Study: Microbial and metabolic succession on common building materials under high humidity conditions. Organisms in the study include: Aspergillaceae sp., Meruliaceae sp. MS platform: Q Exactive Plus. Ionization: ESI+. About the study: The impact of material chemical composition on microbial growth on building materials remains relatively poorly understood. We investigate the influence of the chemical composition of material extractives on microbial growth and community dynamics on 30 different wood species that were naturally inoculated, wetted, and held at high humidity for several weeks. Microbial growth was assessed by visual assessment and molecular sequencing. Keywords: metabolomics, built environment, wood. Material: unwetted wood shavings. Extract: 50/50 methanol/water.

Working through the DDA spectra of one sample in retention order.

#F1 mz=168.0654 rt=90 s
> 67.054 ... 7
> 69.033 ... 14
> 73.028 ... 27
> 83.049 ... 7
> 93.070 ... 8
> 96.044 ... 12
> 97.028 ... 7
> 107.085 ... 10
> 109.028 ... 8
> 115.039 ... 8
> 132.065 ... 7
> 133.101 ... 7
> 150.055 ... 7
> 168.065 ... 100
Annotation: Ion formula C8H10NO3+; adduct and structure open. Estimated probability 1.00.
Fragment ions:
67.054 C5H7+
69.033 C4H5O+
73.028 C3H5O2+
83.049 C5H7O+
93.070 C7H9+
96.044 C5H6NO+
97.028 C5H5O2+
109.028 C6H5O2+
115.039 C5H7O3+
150.055 C8H8NO2+
168.065 C8H10NO3+ (precursor)

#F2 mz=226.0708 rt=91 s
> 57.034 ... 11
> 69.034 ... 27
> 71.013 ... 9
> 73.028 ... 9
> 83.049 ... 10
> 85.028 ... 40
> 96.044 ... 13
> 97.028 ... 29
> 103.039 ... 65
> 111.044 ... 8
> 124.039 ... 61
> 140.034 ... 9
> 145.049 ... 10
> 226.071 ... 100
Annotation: Ion formula C10H12NO5+; adduct and structure open. Estimated probability 0.98.
Fragment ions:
57.034 C3H5O+
69.034 C4H5O+
71.013 C3H3O2+
73.028 C3H5O2+
83.049 C5H7O+
85.028 C4H5O2+
96.044 C5H6NO+
97.028 C5H5O2+
103.039 C4H7O3+
111.044 C6H7O2+
124.039 C6H6NO2+
140.034 C6H6NO3+
145.049 C6H9O4+
226.071 C10H12NO5+ (precursor)

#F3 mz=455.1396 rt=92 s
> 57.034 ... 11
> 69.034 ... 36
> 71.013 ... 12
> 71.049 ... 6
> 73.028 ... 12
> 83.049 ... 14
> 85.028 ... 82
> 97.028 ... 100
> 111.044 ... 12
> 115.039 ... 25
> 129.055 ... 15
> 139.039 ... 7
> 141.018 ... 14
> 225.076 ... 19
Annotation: Ion formula C17H27O14+; adduct and structure open. Likely class: Organooxygen compounds. Estimated probability 0.94.
Fragment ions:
57.034 C3H5O+
69.034 C4H5O+
71.013 C3H3O2+
71.049 C4H7O+
73.028 C3H5O2+
83.049 C5H7O+
85.028 C4H5O2+
97.028 C5H5O2+
111.044 C6H7O2+
115.039 C5H7O3+
129.055 C6H9O3+
139.039 C7H7O3+
141.018 C6H5O4+
225.076 C11H13O5+
Candidates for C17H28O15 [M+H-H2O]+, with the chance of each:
CC1OC(OC2C(OC3C(C(=O)O)OC(O)C(O)C3O)OCC(O)C2O)C(O)C(O)C1O: 0.25
none of these: 0.75

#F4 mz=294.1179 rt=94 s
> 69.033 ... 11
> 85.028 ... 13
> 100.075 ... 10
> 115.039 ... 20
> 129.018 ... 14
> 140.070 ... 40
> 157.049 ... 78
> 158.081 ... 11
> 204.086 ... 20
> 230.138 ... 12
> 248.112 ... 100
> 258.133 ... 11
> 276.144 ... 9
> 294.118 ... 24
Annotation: Ion C11H20NO8+, likely [M+H]+ of C11H19NO8; structure open. Likely class: Carboxylic acids and derivatives. Estimated probability 0.95.
Fragment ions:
69.033 C4H5O+
85.028 C4H5O2+
100.075 C5H10NO+
115.039 C5H7O3+
129.018 C5H5O4+
140.070 C7H10NO2+
157.049 C7H9O4+
158.081 C7H12NO3+
204.086 C8H14NO5+
248.112 C10H18NO6+
294.118 C11H20NO8+ (precursor)

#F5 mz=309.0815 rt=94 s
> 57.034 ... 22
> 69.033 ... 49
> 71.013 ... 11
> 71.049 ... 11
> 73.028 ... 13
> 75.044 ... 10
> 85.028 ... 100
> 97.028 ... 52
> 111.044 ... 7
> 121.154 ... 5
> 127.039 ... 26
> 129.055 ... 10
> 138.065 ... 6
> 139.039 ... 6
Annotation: Ion formula probably C11H17O10+. Estimated probability 0.67.
Fragment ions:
57.034 C3H5O+
69.033 C4H5O+
71.013 C3H3O2+
71.049 C4H7O+
73.028 C3H5O2+
75.044 C3H7O2+
85.028 C4H5O2+
97.028 C5H5O2+
111.044 C6H7O2+
127.039 C6H7O3+
129.055 C6H9O3+
139.039 C7H7O3+

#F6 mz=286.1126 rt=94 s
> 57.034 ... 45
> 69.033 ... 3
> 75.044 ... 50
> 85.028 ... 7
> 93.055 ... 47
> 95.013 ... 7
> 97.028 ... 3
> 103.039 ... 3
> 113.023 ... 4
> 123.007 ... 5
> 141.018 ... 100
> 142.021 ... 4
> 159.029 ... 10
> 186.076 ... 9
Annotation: Ion C9H20NO9+, likely [M+NH4]+ of C9H16O9; structure open. Estimated probability 0.94.
Fragment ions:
57.034 C3H5O+
75.044 C3H7O2+
85.028 C4H5O2+
93.055 C3H9O3+
95.013 C5H3O2+
141.018 C6H5O4+
159.029 C6H7O5+
186.076 C8H12NO4+

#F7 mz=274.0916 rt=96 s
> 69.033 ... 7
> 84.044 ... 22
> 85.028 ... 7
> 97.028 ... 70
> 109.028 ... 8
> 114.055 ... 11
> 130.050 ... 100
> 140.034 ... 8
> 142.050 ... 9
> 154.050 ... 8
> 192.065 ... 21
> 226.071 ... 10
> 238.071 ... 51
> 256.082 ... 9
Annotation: Ion formula C11H16NO7+; adduct and structure open. Likely class: Carboxylic acids and derivatives. Estimated probability 0.99.
Fragment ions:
69.033 C4H5O+
84.044 C4H6NO+
85.028 C4H5O2+
97.028 C5H5O2+
109.028 C6H5O2+
114.055 C5H8NO2+
130.050 C5H8NO3+
140.034 C6H6NO3+
142.050 C6H8NO3+
154.050 C7H8NO3+
192.065 C10H10NO3+
226.071 C10H12NO5+
238.071 C11H12NO5+
256.082 C11H14NO6+
Candidates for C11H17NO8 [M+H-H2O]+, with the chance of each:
N-Fructosyl pyroglutamate, O=C(O)C1CCC(=O)N1CC1(O)OC(CO)C(O)C1O: 0.12
O=C(O)C1CCC(=O)N1CC1(O)OCC(O)C(O)C1O: 0.07
O=C(CN1C(=O)CCC1C(=O)O)C(O)C(O)C(O)CO: 0.04
none of these: 0.77

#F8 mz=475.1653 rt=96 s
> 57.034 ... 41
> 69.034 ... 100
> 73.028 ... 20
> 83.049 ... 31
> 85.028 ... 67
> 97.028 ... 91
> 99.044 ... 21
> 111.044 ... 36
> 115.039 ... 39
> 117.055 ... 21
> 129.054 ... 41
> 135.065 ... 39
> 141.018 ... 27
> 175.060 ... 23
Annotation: Ion C17H31O15+, likely [M+H]+ of C17H30O15; structure open. Estimated probability 0.83.
Fragment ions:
57.034 C3H5O+
69.034 C4H5O+
73.028 C3H5O2+
83.049 C5H7O+
85.028 C4H5O2+
97.028 C5H5O2+
99.044 C5H7O2+
111.044 C6H7O2+
115.039 C5H7O3+
117.055 C5H9O3+
129.054 C6H9O3+
135.065 C5H11O4+
141.018 C6H5O4+
175.060 C7H11O5+

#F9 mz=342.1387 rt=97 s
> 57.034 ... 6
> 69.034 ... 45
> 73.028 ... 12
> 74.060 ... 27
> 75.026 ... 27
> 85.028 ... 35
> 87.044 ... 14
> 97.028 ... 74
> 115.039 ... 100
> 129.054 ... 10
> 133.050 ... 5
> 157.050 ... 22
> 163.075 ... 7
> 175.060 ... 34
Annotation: Ion formula C12H24NO10+; adduct and structure open. Likely class: Organooxygen compounds. Estimated probability 1.00.
Fragment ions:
57.034 C3H5O+
69.034 C4H5O+
73.028 C3H5O2+
85.028 C4H5O2+
87.044 C4H7O2+
97.028 C5H5O2+
115.039 C5H7O3+
129.054 C6H9O3+
133.050 C5H9O4+
157.050 C7H9O4+
163.075 C10H11O2+
175.060 C7H11O5+

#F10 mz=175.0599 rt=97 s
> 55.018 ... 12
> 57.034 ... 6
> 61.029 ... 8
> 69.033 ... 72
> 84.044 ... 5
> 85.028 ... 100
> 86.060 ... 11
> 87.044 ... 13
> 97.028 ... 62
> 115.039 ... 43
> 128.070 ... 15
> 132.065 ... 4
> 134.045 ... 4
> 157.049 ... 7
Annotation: Ion formula C7H11O5+; adduct and structure open. Another ion of the same compound would help confirm this. Estimated probability 0.94. Possibly an in-source product of F8.
Fragment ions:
55.018 C3H3O+
57.034 C3H5O+
61.029 C2H5O2+
69.033 C4H5O+
85.028 C4H5O2+
87.044 C4H7O2+
97.028 C5H5O2+
115.039 C5H7O3+
157.049 C7H9O4+

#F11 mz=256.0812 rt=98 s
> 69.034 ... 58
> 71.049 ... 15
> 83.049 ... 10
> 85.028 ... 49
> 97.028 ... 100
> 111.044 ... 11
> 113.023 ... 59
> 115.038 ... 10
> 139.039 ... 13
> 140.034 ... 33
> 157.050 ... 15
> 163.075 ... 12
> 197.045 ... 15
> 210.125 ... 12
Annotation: Ion formula probably C11H14NO6+. Estimated probability 0.90.
Fragment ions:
69.034 C4H5O+
71.049 C4H7O+
83.049 C5H7O+
85.028 C4H5O2+
97.028 C5H5O2+
111.044 C6H7O2+
113.023 C5H5O3+
115.038 C5H7O3+
139.039 C7H7O3+
140.034 C6H6NO3+
157.050 C7H9O4+
163.075 C10H11O2+
197.045 C9H9O5+

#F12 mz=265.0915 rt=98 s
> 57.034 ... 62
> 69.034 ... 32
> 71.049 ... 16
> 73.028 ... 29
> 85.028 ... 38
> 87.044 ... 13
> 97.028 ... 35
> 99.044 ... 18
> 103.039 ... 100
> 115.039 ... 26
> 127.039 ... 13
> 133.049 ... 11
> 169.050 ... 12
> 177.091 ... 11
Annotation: Ion formula C10H17O8+; adduct and structure open. Estimated probability 0.99.
Fragment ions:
57.034 C3H5O+
69.034 C4H5O+
71.049 C4H7O+
73.028 C3H5O2+
85.028 C4H5O2+
87.044 C4H7O2+
97.028 C5H5O2+
99.044 C5H7O2+
103.039 C4H7O3+
115.039 C5H7O3+
127.039 C6H7O3+
133.049 C5H9O4+
169.050 C8H9O4+

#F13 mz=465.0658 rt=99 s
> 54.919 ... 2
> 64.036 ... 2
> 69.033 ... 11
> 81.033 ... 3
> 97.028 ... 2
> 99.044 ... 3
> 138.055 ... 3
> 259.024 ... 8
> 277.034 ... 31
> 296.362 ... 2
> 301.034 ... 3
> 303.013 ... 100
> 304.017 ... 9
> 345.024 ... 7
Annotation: Ion formula C20H17O13+; adduct and structure open. Likely class: Tannins. Estimated probability 0.96.
Fragment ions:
69.033 C4H5O+
259.024 C13H7O6+
277.034 C13H9O7+
345.024 C16H9O9+
Candidates, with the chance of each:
O=C1OCC2OC(O)C(O)C(OC(=O)c3cc(O)c(O)c4oc5c(O)c(O)cc1c5c34)C2O as [M+H]+ (in silico): 0.07
O=C1OCC2OC(O)C(OC(=O)c3cc(O)c(O)c(O)c3-c3c1cc(O)c(O)c3O)C(O)C2O as [M+H-H2O]+: 0.04
O=C1OCC2OC(O)C(O)C(O)C2OC(=O)c2cc(O)c(O)c3oc4c(O)c(O)cc1c4c23 as [M+H]+ (in silico): 0.04
O=C1OC2C(O)OC(CO)C(O)C2OC(=O)c2cc(O)c(O)c(O)c2-c2c1cc(O)c(O)c2O as [M+H-H2O]+: 0.03
O=C1OC2OC(CO)C(O)C(O)C2OC(=O)c2cc(O)c(O)c3oc4c(O)c(O)cc1c4c23 as [M+H]+ (in silico): 0.03
none of these: 0.79

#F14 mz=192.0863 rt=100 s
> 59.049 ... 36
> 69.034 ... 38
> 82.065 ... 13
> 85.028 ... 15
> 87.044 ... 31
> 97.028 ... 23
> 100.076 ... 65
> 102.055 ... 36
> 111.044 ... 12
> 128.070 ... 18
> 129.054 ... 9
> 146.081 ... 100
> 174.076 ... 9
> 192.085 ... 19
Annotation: Ion formula C7H14NO5+; adduct and structure open. Another ion of the same compound would help confirm this. Estimated probability 0.97.
Fragment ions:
59.049 C3H7O+
69.034 C4H5O+
82.065 C5H8N+
85.028 C4H5O2+
87.044 C4H7O2+
97.028 C5H5O2+
100.076 C5H10NO+
102.055 C4H8NO2+
111.044 C6H7O2+
128.070 C6H10NO2+
129.054 C6H9O3+
146.081 C6H12NO3+
174.076 C7H12NO4+
192.085 C7H14NO5+ (precursor)

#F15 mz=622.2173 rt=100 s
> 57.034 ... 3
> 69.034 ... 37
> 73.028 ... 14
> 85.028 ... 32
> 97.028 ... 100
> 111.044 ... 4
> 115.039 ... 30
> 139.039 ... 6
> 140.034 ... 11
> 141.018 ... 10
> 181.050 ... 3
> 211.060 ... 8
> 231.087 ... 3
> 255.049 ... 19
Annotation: Ion C22H40NO19+, likely [M+NH4]+ of C22H36O19; structure open. Likely class: Organooxygen compounds. Estimated probability 0.97.
Fragment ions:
69.034 C4H5O+
73.028 C3H5O2+
85.028 C4H5O2+
97.028 C5H5O2+
115.039 C5H7O3+
139.039 C7H7O3+
141.018 C6H5O4+
211.060 C10H11O5+
255.049 C11H11O7+

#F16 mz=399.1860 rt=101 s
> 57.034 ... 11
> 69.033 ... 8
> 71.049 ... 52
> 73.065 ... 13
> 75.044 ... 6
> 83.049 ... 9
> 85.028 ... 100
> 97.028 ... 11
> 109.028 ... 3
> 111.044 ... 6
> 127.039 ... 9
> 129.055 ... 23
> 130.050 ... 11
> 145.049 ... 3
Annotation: Ion C16H31O11+, likely [M+H]+ of C16H30O11; structure open. Likely class: Organooxygen compounds. Estimated probability 0.99.
Fragment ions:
57.034 C3H5O+
69.033 C4H5O+
71.049 C4H7O+
73.065 C4H9O+
75.044 C3H7O2+
83.049 C5H7O+
85.028 C4H5O2+
97.028 C5H5O2+
111.044 C6H7O2+
127.039 C6H7O3+
129.055 C6H9O3+

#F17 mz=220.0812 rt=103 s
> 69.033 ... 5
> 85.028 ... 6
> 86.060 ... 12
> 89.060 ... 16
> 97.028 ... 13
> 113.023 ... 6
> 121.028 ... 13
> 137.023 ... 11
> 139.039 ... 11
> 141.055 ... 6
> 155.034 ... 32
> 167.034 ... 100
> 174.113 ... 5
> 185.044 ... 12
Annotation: Ion C8H14NO6+, likely [M+NH4]+ of C8H10O6; structure open. Estimated probability 0.95.
Fragment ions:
69.033 C4H5O+
85.028 C4H5O2+
89.060 C4H9O2+
97.028 C5H5O2+
113.023 C5H5O3+
121.028 C7H5O2+
137.023 C7H5O3+
139.039 C7H7O3+
141.055 C7H9O3+
155.034 C7H7O4+
167.034 C8H7O4+
185.044 C8H9O5+
Candidates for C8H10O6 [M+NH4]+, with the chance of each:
5-(1,2,3-trihydroxypropyl)furan-2-carboxylic acid, O=C(O)c1ccc(C(O)C(O)CO)o1: 0.48
6-(1,2-dihydroxyethyl)oxepane-3,4,5-trione, O=C1COCC(C(O)CO)C(=O)C1=O: 0.10
O=C1C=C2C(O)C(CO)OC(O)C2O1: 0.06
none of these: 0.36

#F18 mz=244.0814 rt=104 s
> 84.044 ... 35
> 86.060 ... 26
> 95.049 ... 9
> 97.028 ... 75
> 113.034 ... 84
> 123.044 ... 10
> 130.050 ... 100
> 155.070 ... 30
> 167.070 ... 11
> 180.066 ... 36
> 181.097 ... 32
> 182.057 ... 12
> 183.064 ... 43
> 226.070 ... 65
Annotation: Ion C10H14NO6+, likely [M+H]+ of C10H13NO6; structure open. Likely class: Carboxylic acids and derivatives. Estimated probability 0.95.
Fragment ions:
84.044 C4H6NO+
86.060 C4H8NO+
95.049 C6H7O+
97.028 C5H5O2+
123.044 C7H7O2+
130.050 C5H8NO3+
155.070 C8H11O3+
167.070 C9H11O3+
180.066 C9H10NO3+
182.057 C9H10O4+•
183.064 C9H11O4+
226.070 C10H12NO5+
Candidates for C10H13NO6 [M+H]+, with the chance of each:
CC(=O)C=CC(=O)NC(CCC(=O)O)C(=O)O (in silico): 0.13
CC(C=O)=CC(=O)NC(CCC(=O)O)C(=O)O (in silico): 0.05
none of these: 0.82

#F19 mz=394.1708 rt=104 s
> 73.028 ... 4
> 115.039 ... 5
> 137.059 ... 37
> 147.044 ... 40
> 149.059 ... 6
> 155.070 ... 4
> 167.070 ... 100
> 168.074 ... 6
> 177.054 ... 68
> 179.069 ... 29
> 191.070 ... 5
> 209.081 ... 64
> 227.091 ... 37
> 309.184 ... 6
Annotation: Ion C16H28NO10+, likely [M+NH4]+ of C16H24O10; structure open. Estimated probability 0.99.
Fragment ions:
73.028 C3H5O2+
115.039 C5H7O3+
137.059 C8H9O2+
147.044 C9H7O2+
149.059 C9H9O2+
155.070 C8H11O3+
167.070 C9H11O3+
177.054 C10H9O3+
179.069 C10H11O3+
191.070 C11H11O3+
209.081 C11H13O4+
227.091 C11H15O5+
Candidates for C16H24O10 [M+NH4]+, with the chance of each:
COc1cc(C(O)C(O)CO)cc(OC)c1OC1OCC(O)C(O)C1O (in silico): 0.08
COc1cc(C(OC2OCC(O)C(O)C2O)C(O)CO)cc(OC)c1O (in silico): 0.05
COc1cc(C(O)C(CO)OC2OCC(O)C(O)C2O)cc(OC)c1O (in silico): 0.03
none of these: 0.84

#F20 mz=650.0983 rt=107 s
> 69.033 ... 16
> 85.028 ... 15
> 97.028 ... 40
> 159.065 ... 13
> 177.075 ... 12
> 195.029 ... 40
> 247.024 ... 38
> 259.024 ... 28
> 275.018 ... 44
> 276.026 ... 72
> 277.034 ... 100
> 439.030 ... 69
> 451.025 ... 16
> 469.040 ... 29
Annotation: Ion formula C27H24NO18+; adduct and structure open. Likely class: Tannins. Estimated probability 0.99.
Fragment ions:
69.033 C4H5O+
85.028 C4H5O2+
97.028 C5H5O2+
159.065 C7H11O4+
177.075 C7H13O5+
195.029 C9H7O5+
247.024 C12H7O6+
259.024 C13H7O6+
275.018 C13H7O7+
276.026 C13H8O7+•
277.034 C13H9O7+
439.030 C21H11O11+
469.040 C22H13O12+

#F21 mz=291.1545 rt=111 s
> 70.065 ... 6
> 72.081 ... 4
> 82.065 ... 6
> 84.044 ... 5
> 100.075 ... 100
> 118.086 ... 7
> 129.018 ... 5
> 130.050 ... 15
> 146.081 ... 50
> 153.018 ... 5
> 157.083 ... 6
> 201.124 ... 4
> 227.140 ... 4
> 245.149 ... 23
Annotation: Ion C12H23N2O6+, likely [M+H]+ of C12H22N2O6; structure open. Likely class: Carboxylic acids and derivatives. Estimated probability 0.96.
Fragment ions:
70.065 C4H8N+
72.081 C4H10N+
82.065 C5H8N+
84.044 C4H6NO+
100.075 C5H10NO+
118.086 C5H12NO2+
129.018 C5H5O4+
130.050 C5H8NO3+
146.081 C6H12NO3+
153.018 C7H5O4+
245.149 C11H21N2O4+

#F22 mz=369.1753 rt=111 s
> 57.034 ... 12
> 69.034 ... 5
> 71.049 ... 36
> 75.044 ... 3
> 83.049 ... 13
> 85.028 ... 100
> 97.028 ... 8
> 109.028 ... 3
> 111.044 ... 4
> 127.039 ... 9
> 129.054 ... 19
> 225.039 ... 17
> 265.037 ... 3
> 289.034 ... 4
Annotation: Ion C15H29O10+, likely [M+H]+ of C15H28O10; structure open. Likely class: Organooxygen compounds. Estimated probability 0.98.
Fragment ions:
57.034 C3H5O+
69.034 C4H5O+
71.049 C4H7O+
83.049 C5H7O+
85.028 C4H5O2+
97.028 C5H5O2+
127.039 C6H7O3+
129.054 C6H9O3+
Candidates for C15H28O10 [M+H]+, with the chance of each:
CC(C)OC1OC(COC2OC(C)C(O)C(O)C2O)C(O)C(O)C1O: 0.13
none of these: 0.87

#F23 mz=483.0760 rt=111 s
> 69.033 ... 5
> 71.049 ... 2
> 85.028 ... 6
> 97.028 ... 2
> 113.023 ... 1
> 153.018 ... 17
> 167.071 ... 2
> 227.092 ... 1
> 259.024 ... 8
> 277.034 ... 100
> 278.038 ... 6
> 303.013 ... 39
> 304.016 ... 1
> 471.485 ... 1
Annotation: Ion formula C20H19O14+; adduct and structure open. Likely class: Tannins. Estimated probability 1.00.
Fragment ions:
69.033 C4H5O+
85.028 C4H5O2+
153.018 C7H5O4+
259.024 C13H7O6+
277.034 C13H9O7+

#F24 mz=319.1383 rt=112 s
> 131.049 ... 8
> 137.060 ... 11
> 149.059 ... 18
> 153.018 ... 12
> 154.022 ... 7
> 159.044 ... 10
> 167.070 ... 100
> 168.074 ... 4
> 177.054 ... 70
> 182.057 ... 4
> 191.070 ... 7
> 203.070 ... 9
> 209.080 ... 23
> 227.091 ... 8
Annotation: Ion C14H23O8+, likely [M+H]+ of C14H22O8; structure open. Estimated probability 0.98.
Fragment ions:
131.049 C9H7O+
137.060 C8H9O2+
149.059 C9H9O2+
153.018 C7H5O4+
159.044 C10H7O2+
167.070 C9H11O3+
191.070 C11H11O3+
203.070 C12H11O3+
209.080 C11H13O4+
227.091 C11H15O5+

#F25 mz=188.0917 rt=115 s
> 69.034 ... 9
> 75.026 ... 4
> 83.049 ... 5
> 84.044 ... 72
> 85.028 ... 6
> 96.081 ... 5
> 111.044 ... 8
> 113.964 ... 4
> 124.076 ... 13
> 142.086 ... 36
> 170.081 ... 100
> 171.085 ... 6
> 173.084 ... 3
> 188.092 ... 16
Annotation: Ion C8H14NO4+, likely [M+H]+ of C8H13NO4; structure open. Likely class: Carboxylic acids and derivatives. Estimated probability 0.90.
Fragment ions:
69.034 C4H5O+
83.049 C5H7O+
84.044 C4H6NO+
85.028 C4H5O2+
96.081 C6H10N+
111.044 C6H7O2+
124.076 C7H10NO+
142.086 C7H12NO2+
170.081 C8H12NO3+
188.092 C8H14NO4+ (precursor)
Candidates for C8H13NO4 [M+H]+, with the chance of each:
4-amino-5-oxo-5-prop-2-enoxypentanoic acid, C=CCOC(=O)C(N)CCC(=O)O: 0.09
2-(prop-2-enylamino)pentanedioic acid, C=CCNC(CCC(=O)O)C(=O)O: 0.05
none of these: 0.86

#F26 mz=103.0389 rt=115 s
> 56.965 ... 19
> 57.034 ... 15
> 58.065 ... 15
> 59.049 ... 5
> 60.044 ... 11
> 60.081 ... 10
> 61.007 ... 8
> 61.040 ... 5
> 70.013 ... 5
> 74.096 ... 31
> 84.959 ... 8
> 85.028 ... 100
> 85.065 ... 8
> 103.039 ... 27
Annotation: Ion C4H7O3+, likely [M+H]+ of C4H6O3; structure open. Estimated probability 0.99.
Fragment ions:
57.034 C3H5O+
59.049 C3H7O+
85.028 C4H5O2+
103.039 C4H7O3+ (precursor)
Candidates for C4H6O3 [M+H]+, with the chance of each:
Acetoacetic acid, CC(=O)CC(=O)O: 0.29
T-HCA, O=C(O)C=CCO: 0.08
none of these: 0.63

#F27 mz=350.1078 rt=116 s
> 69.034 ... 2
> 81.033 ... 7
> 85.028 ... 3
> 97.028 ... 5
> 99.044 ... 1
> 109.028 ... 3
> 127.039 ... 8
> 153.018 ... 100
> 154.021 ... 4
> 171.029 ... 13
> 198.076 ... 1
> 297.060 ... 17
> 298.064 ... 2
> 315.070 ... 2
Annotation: Ion formula C13H20NO10+; adduct and structure open. Likely class: Benzene and substituted derivatives. Estimated probability 0.99.
Fragment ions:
81.033 C5H5O+
97.028 C5H5O2+
127.039 C6H7O3+
153.018 C7H5O4+
171.029 C7H7O5+
297.060 C13H13O8+

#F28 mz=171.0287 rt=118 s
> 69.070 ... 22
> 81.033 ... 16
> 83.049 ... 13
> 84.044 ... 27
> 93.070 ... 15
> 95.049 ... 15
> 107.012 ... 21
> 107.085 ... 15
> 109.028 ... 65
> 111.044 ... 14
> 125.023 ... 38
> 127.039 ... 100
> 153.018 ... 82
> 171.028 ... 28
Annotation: Ion formula C7H7O5+; adduct and structure open. Estimated probability 1.00.
Fragment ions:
81.033 C5H5O+
83.049 C5H7O+
109.028 C6H5O2+
125.023 C6H5O3+
127.039 C6H7O3+
153.018 C7H5O4+
171.028 C7H7O5+ (precursor)

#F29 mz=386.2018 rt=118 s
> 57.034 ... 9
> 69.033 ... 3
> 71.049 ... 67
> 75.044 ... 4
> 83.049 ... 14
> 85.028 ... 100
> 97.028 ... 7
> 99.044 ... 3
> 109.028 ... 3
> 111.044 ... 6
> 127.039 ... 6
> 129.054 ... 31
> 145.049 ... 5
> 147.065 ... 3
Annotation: Ion C15H32NO10+, likely [M+NH4]+ of C15H28O10; structure open. Likely class: Organooxygen compounds. Estimated probability 0.99.
Fragment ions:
57.034 C3H5O+
71.049 C4H7O+
75.044 C3H7O2+
83.049 C5H7O+
85.028 C4H5O2+
97.028 C5H5O2+
111.044 C6H7O2+
127.039 C6H7O3+
129.054 C6H9O3+
145.049 C6H9O4+
Candidates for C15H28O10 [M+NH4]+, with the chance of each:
CC(C)OC1OC(COC2OC(C)C(O)C(O)C2O)C(O)C(O)C1O: 0.21
CCCOC1OC(COC2OC(C)C(O)C(O)C2O)C(O)C(O)C1O (in silico): 0.05
none of these: 0.74

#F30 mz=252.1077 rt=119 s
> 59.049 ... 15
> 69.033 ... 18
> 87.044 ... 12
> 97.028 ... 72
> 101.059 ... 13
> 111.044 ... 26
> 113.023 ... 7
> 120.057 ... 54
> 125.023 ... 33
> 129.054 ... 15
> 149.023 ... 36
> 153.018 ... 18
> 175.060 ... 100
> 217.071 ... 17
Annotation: Ion C9H18NO7+, likely [M+NH4]+ of C9H14O7; structure open. Estimated probability 0.97.
Fragment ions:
59.049 C3H7O+
69.033 C4H5O+
87.044 C4H7O2+
97.028 C5H5O2+
101.059 C5H9O2+
111.044 C6H7O2+
113.023 C5H5O3+
120.057 C8H8O+•
125.023 C6H5O3+
129.054 C6H9O3+
149.023 C8H5O3+
153.018 C7H5O4+
175.060 C7H11O5+
217.071 C9H13O6+

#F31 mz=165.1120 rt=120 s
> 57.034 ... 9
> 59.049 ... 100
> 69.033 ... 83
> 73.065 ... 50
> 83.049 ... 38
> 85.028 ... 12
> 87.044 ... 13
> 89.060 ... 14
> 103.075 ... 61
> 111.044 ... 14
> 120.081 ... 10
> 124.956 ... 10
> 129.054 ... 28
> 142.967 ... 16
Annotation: Ion C7H17O4+, likely [M+H]+ of C7H16O4; structure open. Estimated probability 0.97.
Fragment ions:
57.034 C3H5O+
59.049 C3H7O+
69.033 C4H5O+
73.065 C4H9O+
83.049 C5H7O+
85.028 C4H5O2+
87.044 C4H7O2+
89.060 C4H9O2+
103.075 C5H11O2+

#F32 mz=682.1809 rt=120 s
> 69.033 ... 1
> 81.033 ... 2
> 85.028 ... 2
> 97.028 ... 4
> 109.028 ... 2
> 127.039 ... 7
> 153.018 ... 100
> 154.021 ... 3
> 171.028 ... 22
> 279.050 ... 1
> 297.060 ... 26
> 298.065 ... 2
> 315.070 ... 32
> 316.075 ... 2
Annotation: Ion C26H36NO20+, likely [2M+NH4]+ of C13H16O10; structure open. Another ion of the same compound would help confirm this. Estimated probability 0.90.
Fragment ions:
97.028 C5H5O2+
127.039 C6H7O3+
153.018 C7H5O4+
171.028 C7H7O5+
297.060 C13H13O8+
315.070 C13H15O9+

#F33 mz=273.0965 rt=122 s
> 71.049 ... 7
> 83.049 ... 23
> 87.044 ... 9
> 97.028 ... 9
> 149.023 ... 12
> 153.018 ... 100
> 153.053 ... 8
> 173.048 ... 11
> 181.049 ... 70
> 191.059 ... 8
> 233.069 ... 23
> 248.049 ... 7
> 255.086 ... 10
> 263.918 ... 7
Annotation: Ion formula C12H17O7+; adduct and structure open. Estimated probability 0.93.
Fragment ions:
71.049 C4H7O+
83.049 C5H7O+
87.044 C4H7O2+
97.028 C5H5O2+
149.023 C8H5O3+
153.018 C7H5O4+
181.049 C9H9O4+
255.086 C12H15O6+
Candidates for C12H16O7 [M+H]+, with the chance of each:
COc1cc(C(=O)OC(CO)CO)cc(OC)c1O: 0.07
COc1cc(C(=O)C(O)C(O)CO)cc(OC)c1O: 0.03
2-(2-methoxyethoxy)ethyl 3,4,5-trihydroxybenzoate, COCCOCCOC(=O)c1cc(O)c(O)c(O)c1: 0.03
none of these: 0.87
